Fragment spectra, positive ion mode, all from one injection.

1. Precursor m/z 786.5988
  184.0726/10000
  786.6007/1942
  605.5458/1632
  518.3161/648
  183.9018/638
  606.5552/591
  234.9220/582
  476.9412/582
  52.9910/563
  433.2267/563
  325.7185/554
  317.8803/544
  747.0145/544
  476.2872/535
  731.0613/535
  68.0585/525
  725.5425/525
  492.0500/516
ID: PC 36:2, C44H84NO8P, [M+H]+; phosphatidylcholine by its class-specific fragments. Retention time: 6.8 min.
Assigned peaks: 605.5458 = C39H73O4+ (C5H12NO4P lost); 725.5425 = C42H78O7P+ (C2H7NO lost); 786.6007 = C44H85NO8P+ precursor

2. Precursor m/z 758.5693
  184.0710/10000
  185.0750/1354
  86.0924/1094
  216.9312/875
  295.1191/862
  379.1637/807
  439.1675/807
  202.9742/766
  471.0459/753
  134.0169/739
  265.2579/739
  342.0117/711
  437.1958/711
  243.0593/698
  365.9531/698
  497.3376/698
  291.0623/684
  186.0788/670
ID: PC 34:2, C42H80NO8P, [M+H]+; phosphatidylcholine by its class-specific fragments. Retention time: 6.3 min.
Assigned peaks: 202.9742 = C6H4O6P+; 379.1637 = C20H28O5P+; 497.3376 = C28H50O5P+

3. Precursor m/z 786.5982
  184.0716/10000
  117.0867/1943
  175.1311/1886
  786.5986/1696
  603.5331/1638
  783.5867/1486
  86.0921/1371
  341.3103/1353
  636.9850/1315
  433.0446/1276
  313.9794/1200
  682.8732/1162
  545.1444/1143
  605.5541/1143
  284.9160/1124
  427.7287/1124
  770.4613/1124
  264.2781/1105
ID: phosphatidylcholine; PC 36:2; C44H84NO8P; [M+H]+. Retention time: 6.4 min.
Assigned peaks: 175.1311 = C9H19O3+; 603.5331 = C39H71O4+ (C5H14NO4P lost); 786.5986 = C44H85NO8P+ precursor

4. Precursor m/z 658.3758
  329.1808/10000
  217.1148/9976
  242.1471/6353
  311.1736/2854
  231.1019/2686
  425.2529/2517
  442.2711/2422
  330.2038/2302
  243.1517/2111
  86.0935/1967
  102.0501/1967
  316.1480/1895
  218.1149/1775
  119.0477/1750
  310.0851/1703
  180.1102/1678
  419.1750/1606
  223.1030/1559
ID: C36H51F3N5OS+ fits the precursor and fragments; [M+H]+ of C36H50F3N5OS. Structure not assigned. Retention time: 3.2 min.
Assigned peaks: 119.0477 = C8H7O+; 218.1149 = C11H15F3N+; 419.1750 = C23H26F3N2S+

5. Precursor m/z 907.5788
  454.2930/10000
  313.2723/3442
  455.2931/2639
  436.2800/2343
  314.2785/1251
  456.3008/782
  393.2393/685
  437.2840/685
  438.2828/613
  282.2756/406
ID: The ion is C42H89N2O14P2+. Retention time: 6.7 min.
Assigned peaks: 313.2723 = C19H37O3+; 438.2828 = C24H40NO6+

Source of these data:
Organism listed for the study: Homo sapiens
Instrument: maXis
Preparation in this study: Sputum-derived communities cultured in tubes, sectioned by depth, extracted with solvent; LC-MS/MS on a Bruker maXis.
Sample: material: sputum culture section
Study: 3D WinCF Tubes
Tags: cystic fibrosis
